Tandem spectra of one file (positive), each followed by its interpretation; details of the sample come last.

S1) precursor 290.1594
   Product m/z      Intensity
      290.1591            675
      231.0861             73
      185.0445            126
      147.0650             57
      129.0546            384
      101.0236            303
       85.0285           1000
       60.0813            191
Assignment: CAR 6:1;O2, C13H23NO6, [M+H]+; acylcarnitine by its class-specific fragments. Elutes at 0.9 min.
Peak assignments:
  m/z 290.1591 C13H24NO6+ precursor
  m/z 231.0861 C10H15O6+ (loss of C3H9N)
  m/z 147.0650 C6H11O4+
  m/z 129.0546 C6H9O3+
  m/z 101.0236 C4H5O3+
  m/z 85.0285 C4H5O2+
  m/z 60.0813 C3H10N+

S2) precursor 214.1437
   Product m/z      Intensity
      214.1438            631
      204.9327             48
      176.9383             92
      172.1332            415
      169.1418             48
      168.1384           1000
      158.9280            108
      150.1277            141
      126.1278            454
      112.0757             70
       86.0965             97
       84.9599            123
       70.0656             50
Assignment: Ion C11H20NO3+, likely [M+H]+ of C11H19NO3; structure open. Class: Carboxylic acids and derivatives. Confidence 0.96. Elutes at 3.9 min.
Candidates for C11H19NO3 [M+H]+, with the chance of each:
  4-methyl-2-[[(Z)-4-oxopent-2-en-2-yl]amino]pentanoic acid, CC(=O)C=C(C)NC(CC(C)C)C(=O)O: 30%
  CCC(C)C(NC(C)=CC(C)=O)C(=O)O (in silico): 3%
  other: 67%
Peak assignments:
  m/z 214.1438 C11H20NO3+ precursor
  m/z 172.1332 C9H18NO2+ (loss of C2H2O)
  m/z 168.1384 C10H18NO+ (loss of CH2O2)
  m/z 150.1277 C10H16N+ (loss of CH2O2 + H2O)
  m/z 126.1278 C8H16N+ (loss of C3H4O3)
  m/z 112.0757 C6H10NO+
  m/z 86.0965 C5H12N+
  m/z 70.0656 C4H8N+

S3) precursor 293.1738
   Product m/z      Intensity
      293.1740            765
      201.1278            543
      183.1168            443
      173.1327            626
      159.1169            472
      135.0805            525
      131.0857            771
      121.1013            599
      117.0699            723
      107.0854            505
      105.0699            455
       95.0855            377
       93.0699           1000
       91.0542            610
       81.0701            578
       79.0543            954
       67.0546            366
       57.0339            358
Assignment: Composition C17H25O4+; not identified further. Confidence 0.99. Elutes at 4.5 min.
Peak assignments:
  m/z 293.1740 C17H25O4+ precursor
  m/z 201.1278 C14H17O+ (loss of C3H8O3)
  m/z 183.1168 C14H15+
  m/z 173.1327 C13H17+
  m/z 159.1169 C12H15+
  m/z 135.0805 C9H11O+
  m/z 131.0857 C10H11+
  m/z 121.1013 C9H13+
  m/z 117.0699 C9H9+
  m/z 107.0854 C8H11+
  m/z 105.0699 C8H9+
  m/z 95.0855 C7H11+
  m/z 93.0699 C7H9+
  m/z 91.0542 C7H7+
  m/z 81.0701 C6H9+
  m/z 79.0543 C6H7+
  m/z 67.0546 C5H7+
  m/z 57.0339 C3H5O+

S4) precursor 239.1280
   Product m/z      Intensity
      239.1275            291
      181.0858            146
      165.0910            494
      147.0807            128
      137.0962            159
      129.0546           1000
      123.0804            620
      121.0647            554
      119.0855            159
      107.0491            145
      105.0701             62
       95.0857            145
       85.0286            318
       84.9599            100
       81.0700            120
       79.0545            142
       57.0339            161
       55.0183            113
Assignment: Composition C13H19O4+; not identified further. Confidence 0.99. Elutes at 3.1 min.
Peak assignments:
  m/z 239.1275 C13H19O4+ precursor
  m/z 181.0858 C10H13O3+ (loss of C3H6O)
  m/z 165.0910 C10H13O2+ (loss of C3H6O2)
  m/z 147.0807 C10H11O+ (loss of C3H8O3)
  m/z 137.0962 C9H13O+
  m/z 129.0546 C6H9O3+
  m/z 123.0804 C8H11O+
  m/z 121.0647 C8H9O+
  m/z 119.0855 C9H11+
  m/z 107.0491 C7H7O+
  m/z 105.0701 C8H9+
  m/z 95.0857 C7H11+
  m/z 85.0286 C4H5O2+
  m/z 81.0700 C6H9+
  m/z 79.0545 C6H7+
  m/z 57.0339 C3H5O+
  m/z 55.0183 C3H3O+

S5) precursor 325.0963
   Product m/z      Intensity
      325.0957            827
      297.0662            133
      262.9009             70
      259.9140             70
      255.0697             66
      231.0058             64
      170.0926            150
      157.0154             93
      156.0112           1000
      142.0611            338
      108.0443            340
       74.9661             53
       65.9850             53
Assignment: Ion C13H17N4O4S+, likely [M+H]+ of C13H16N4O4S; structure open. Confidence 0.97. Elutes at 4.1 min.
Candidates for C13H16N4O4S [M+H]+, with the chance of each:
  CCOc1nc(NS(=O)(=O)c2ccc(N)cc2)cc(OC)n1 (in silico): 9%
  CCOc1cc(NS(=O)(=O)c2ccc(N)cc2)nc(OC)n1 (in silico): 5%
  CCOc1cc(OC)nc(NS(=O)(=O)c2ccc(N)cc2)n1 (in silico): 3%
  other: 83%
Peak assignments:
  m/z 325.0957 C13H17N4O4S+ precursor
  m/z 297.0662 C11H13N4O4S+ (loss of C2H4)
  m/z 170.0926 C7H12N3O2+
  m/z 156.0112 C6H6NO2S+
  m/z 142.0611 C5H8N3O2+
  m/z 108.0443 C6H6NO+

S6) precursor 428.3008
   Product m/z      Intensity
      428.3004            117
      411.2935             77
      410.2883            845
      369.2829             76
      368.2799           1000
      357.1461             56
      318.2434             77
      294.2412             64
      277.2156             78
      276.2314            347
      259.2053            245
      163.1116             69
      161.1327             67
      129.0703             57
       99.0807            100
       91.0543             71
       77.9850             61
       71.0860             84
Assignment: Composition C23H42NO6+; not identified further. Confidence 0.99. Elutes at 3.9 min.
Peak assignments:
  m/z 428.3004 C23H42NO6+ precursor
  m/z 368.2799 C21H38NO4+ (loss of C2H4O2)
  m/z 318.2434 C20H32NO2+
  m/z 277.2156 C18H29O2+
  m/z 276.2314 C18H30NO+
  m/z 163.1116 C11H15O+
  m/z 161.1327 C12H17+
  m/z 129.0703 C10H9+
  m/z 99.0807 C6H11O+
  m/z 91.0543 C7H7+
  m/z 71.0860 C5H11+

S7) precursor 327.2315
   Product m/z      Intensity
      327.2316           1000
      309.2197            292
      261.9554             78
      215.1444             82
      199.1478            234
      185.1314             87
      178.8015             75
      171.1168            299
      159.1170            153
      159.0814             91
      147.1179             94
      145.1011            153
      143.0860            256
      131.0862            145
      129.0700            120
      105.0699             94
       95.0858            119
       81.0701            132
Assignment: Composition C22H31O2+; not identified further. Confidence 0.94. Elutes at 5.0 min.
Peak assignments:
  m/z 327.2316 C22H31O2+ precursor
  m/z 199.1478 C15H19+
  m/z 171.1168 C13H15+
  m/z 159.1170 C12H15+
  m/z 159.0814 C11H11O+
  m/z 147.1179 C11H15+
  m/z 145.1011 C11H13+
  m/z 143.0860 C11H11+
  m/z 131.0862 C10H11+
  m/z 129.0700 C10H9+
  m/z 105.0699 C8H9+
  m/z 95.0858 C7H11+
  m/z 81.0701 C6H9+

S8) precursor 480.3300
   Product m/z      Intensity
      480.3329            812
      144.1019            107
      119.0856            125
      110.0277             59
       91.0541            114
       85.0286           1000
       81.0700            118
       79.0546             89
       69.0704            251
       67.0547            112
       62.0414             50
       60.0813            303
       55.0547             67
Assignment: Lipid: CAR 20:4;O2 (C27H45NO6, [M+H]+). Elutes at 5.1 min.
Peak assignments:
  m/z 480.3329 C27H46NO6+ precursor
  m/z 144.1019 C7H14NO2+
  m/z 119.0856 C9H11+
  m/z 91.0541 C7H7+
  m/z 85.0286 C4H5O2+
  m/z 81.0700 C6H9+
  m/z 79.0546 C6H7+
  m/z 69.0704 C5H9+
  m/z 67.0547 C5H7+
  m/z 60.0813 C3H10N+
  m/z 55.0547 C4H7+

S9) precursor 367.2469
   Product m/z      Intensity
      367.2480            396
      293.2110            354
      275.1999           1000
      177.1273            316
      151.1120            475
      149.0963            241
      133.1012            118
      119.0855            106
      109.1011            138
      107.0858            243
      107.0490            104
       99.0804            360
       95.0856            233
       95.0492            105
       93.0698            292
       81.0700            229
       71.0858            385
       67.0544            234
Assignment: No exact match. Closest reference: FA 18:2;O3 ([M+H-H2O]+ 311.2217), shifted by +56.0262 (+C3H4O). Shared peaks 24, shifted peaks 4. Ion formula C21H35O5+. The formula is firmer than the structure. Elutes at 4.5 min.
Peak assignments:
  m/z 367.2480 C21H35O5+ precursor
  m/z 293.2110 C18H29O3+ (loss of C3H6O2)
  m/z 275.1999 C18H27O2+ (loss of C3H8O3)
  m/z 177.1273 C12H17O+
  m/z 151.1120 C10H15O+
  m/z 149.0963 C10H13O+
  m/z 133.1012 C10H13+
  m/z 119.0855 C9H11+
  m/z 109.1011 C8H13+
  m/z 107.0858 C8H11+
  m/z 95.0856 C7H11+
  m/z 95.0492 C6H7O+
  m/z 93.0698 C7H9+
  m/z 81.0700 C6H9+
  m/z 67.0544 C5H7+

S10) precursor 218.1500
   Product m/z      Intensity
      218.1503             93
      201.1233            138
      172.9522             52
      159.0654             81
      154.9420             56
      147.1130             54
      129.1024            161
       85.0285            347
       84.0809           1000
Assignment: Composition C9H20N3O3+; not identified further. Class: Carboxylic acids and derivatives. Confidence 1.00. Elutes at 0.5 min.
Peak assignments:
  m/z 218.1503 C9H20N3O3+ precursor
  m/z 201.1233 C9H17N2O3+ (loss of NH3)
  m/z 147.1130 C6H15N2O2+ (loss of C3H5NO)
  m/z 129.1024 C6H13N2O+ (loss of C3H7NO2)
  m/z 85.0285 C4H5O2+
  m/z 84.0809 C5H10N+

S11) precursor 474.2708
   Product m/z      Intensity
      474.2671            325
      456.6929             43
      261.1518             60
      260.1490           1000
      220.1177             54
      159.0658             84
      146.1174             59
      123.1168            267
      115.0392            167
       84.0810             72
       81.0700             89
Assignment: Ion C23H40NO9+, likely [M+H]+ of C23H39NO9; structure open. Class: Carboxylic acids and derivatives. Confidence 0.92. Elutes at 3.4 min.
Candidates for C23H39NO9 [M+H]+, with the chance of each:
  COC(=O)CCC(=O)OCCOCCN1C(C)(C)CC(OC(=O)CCC(=O)OC)CC1(C)C (in silico): 22%
  other: 78%
Peak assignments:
  m/z 474.2671 C23H40NO9+ precursor
  m/z 260.1490 C12H22NO5+
  m/z 220.1177 C9H18NO5+
  m/z 159.0658 C7H11O4+
  m/z 146.1174 C7H16NO2+
  m/z 123.1168 C9H15+
  m/z 115.0392 C5H7O3+
  m/z 84.0810 C5H10N+
  m/z 81.0700 C6H9+

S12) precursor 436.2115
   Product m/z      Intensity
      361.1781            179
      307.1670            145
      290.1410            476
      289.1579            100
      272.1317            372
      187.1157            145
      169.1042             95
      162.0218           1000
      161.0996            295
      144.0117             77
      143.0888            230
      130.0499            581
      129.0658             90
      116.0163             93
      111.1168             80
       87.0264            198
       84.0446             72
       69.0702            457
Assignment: Ion C18H34N3O7S+, likely [M+H]+ of C18H33N3O7S; structure open. Class: Carboxylic acids and derivatives. Confidence 0.99. Elutes at 3.2 min.
Peak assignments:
  m/z 361.1781 C16H29N2O5S+ (loss of C2H5NO2)
  m/z 289.1579 C13H25N2O3S+
  m/z 272.1317 C13H22NO3S+
  m/z 187.1157 C10H19OS+
  m/z 169.1042 C10H17S+
  m/z 162.0218 C5H8NO3S+
  m/z 161.0996 C8H17OS+
  m/z 144.0117 C5H6NO2S+
  m/z 143.0888 C8H15S+
  m/z 130.0499 C5H8NO3+
  m/z 129.0658 C5H9N2O2+
  m/z 116.0163 C4H6NOS+
  m/z 111.1168 C8H15+
  m/z 87.0264 C4H7S+
  m/z 84.0446 C4H6NO+
  m/z 69.0702 C5H9+

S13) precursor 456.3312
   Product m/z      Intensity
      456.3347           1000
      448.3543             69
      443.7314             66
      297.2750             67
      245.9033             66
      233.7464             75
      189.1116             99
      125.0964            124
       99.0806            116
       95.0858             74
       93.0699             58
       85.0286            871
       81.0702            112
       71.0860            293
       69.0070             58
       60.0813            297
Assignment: Fragments are those of a acylcarnitine. Mass fits CAR 18:2;O2, C25H45NO6, as [M+H]+. Only the carbons, unsaturation and extra oxygens of the chain are known. Elutes at 4.7 min.
Peak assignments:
  m/z 456.3347 C25H46NO6+ precursor
  m/z 189.1116 C9H17O4+
  m/z 125.0964 C8H13O+
  m/z 99.0806 C6H11O+
  m/z 95.0858 C7H11+
  m/z 93.0699 C7H9+
  m/z 85.0286 C4H5O2+
  m/z 81.0702 C6H9+
  m/z 71.0860 C5H11+
  m/z 60.0813 C3H10N+

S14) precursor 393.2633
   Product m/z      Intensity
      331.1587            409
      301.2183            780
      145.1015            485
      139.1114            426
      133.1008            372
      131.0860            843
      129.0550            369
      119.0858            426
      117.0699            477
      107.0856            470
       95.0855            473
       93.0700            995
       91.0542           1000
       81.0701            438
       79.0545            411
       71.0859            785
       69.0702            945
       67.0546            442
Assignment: Composition C23H37O5+; not identified further. Confidence 1.00. Elutes at 4.4 min.
Peak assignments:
  m/z 145.1015 C11H13+
  m/z 139.1114 C9H15O+
  m/z 133.1008 C10H13+
  m/z 131.0860 C10H11+
  m/z 129.0550 C6H9O3+
  m/z 119.0858 C9H11+
  m/z 117.0699 C9H9+
  m/z 107.0856 C8H11+
  m/z 95.0855 C7H11+
  m/z 93.0700 C7H9+
  m/z 91.0542 C7H7+
  m/z 81.0701 C6H9+
  m/z 79.0545 C6H7+
  m/z 71.0859 C5H11+
  m/z 69.0702 C5H9+
  m/z 67.0546 C5H7+

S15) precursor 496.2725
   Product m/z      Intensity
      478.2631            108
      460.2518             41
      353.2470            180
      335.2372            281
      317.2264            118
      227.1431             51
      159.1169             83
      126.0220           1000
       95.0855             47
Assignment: Ion C26H42NO6S+, likely [M+H]+ of C26H41NO6S; structure open. Confidence 0.82. Elutes at 3.9 min.
Peak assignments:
  m/z 478.2631 C26H40NO5S+ (loss of H2O)
  m/z 460.2518 C26H38NO4S+ (loss of 2 H2O)
  m/z 353.2470 C24H33O2+
  m/z 335.2372 C24H31O+
  m/z 317.2264 C24H29+
  m/z 227.1431 C16H19O+
  m/z 159.1169 C12H15+
  m/z 126.0220 C2H8NO3S+
  m/z 95.0855 C7H11+

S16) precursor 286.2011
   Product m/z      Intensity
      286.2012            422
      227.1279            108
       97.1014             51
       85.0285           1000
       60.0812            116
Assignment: Composition C15H28NO4+; not identified further. Confidence 1.00. Elutes at 3.4 min.
Peak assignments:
  m/z 286.2012 C15H28NO4+ precursor
  m/z 227.1279 C12H19O4+ (loss of C3H9N)
  m/z 97.1014 C7H13+
  m/z 85.0285 C4H5O2+
  m/z 60.0812 C3H10N+

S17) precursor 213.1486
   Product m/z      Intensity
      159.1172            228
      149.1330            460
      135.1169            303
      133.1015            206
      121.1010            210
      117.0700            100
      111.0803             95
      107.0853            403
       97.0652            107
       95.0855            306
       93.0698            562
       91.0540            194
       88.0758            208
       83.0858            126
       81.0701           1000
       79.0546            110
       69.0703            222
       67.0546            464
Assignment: Composition C12H21O3+; not identified further. Confidence 1.00. Elutes at 4.4 min.
Peak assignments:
  m/z 159.1172 C12H15+ (loss of 3 H2O)
  m/z 149.1330 C11H17+ (loss of CH2O2 + H2O)
  m/z 135.1169 C10H15+ (loss of C2H6O3)
  m/z 133.1015 C10H13+ (loss of C2H8O3)
  m/z 121.1010 C9H13+ (loss of C3H8O3)
  m/z 117.0700 C9H9+ (loss of C3H12O3)
  m/z 111.0803 C7H11O+
  m/z 107.0853 C8H11+
  m/z 97.0652 C6H9O+
  m/z 95.0855 C7H11+
  m/z 93.0698 C7H9+
  m/z 91.0540 C7H7+
  m/z 83.0858 C6H11+
  m/z 81.0701 C6H9+
  m/z 79.0546 C6H7+
  m/z 69.0703 C5H9+
  m/z 67.0546 C5H7+

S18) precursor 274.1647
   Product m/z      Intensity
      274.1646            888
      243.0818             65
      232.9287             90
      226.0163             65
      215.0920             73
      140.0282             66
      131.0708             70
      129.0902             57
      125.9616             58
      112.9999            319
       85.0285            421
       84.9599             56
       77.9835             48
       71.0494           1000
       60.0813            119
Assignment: [M+H]+ of CAR 6:1;O, C13H23NO5 (rule-based lipid annotation). The places of the oxygens and of any double bond are not determined. Elutes at 0.6 min.
Peak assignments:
  m/z 274.1646 C13H24NO5+ precursor
  m/z 215.0920 C10H15O5+ (loss of C3H9N)
  m/z 131.0708 C6H11O3+
  m/z 129.0902 C7H13O2+
  m/z 85.0285 C4H5O2+
  m/z 71.0494 C4H7O+
  m/z 60.0813 C3H10N+

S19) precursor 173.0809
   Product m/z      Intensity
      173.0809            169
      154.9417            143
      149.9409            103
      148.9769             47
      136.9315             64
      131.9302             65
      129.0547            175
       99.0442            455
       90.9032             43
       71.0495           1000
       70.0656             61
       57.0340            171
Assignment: Composition C8H13O4+; not identified further. Confidence 0.99. Elutes at 0.5 min.
Candidates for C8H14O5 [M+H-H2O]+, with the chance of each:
  2,3-dihydroxypropyl 5-oxopentanoate, O=CCCCC(=O)OCC(O)CO: 22%
  1,3-dihydroxypropan-2-yl 4-oxopentanoate, CC(=O)CCC(=O)OC(CO)CO: 3%
  other: 75%
Peak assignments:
  m/z 173.0809 C8H13O4+ precursor
  m/z 129.0547 C6H9O3+ (loss of C2H4O)
  m/z 99.0442 C5H7O2+ (loss of C3H6O2)
  m/z 71.0495 C4H7O+
  m/z 57.0340 C3H5O+

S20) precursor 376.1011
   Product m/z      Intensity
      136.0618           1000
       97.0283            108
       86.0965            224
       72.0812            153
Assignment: Ion C12H19N5O7P+, likely [M+H]+ of C12H18N5O7P; structure open. Class: Purine nucleotides. Confidence 0.98. Elutes at 0.4 min.
Candidates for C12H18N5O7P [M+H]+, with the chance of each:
  CCOP(=O)(O)OC1C(O)C(CO)OC1n1cnc2c(N)ncnc21 (in silico): 14%
  CCOP(=O)(O)OC1C(CO)OC(n2cnc3c(N)ncnc32)C1O (in silico): 7%
  other: 79%
Peak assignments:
  m/z 136.0618 C5H6N5+
  m/z 97.0283 C5H5O2+
  m/z 86.0965 C5H12N+
  m/z 72.0812 C4H10N+

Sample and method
Source: Mus musculus
MS platform: Q Exactive
Study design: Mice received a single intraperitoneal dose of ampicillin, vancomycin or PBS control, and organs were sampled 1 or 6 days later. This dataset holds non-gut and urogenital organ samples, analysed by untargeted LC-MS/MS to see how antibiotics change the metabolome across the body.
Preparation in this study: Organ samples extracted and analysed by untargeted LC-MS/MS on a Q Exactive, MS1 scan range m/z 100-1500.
Material: lung
Sex: female
Data set: ABX 3D Mouse Plates 22-28
Repository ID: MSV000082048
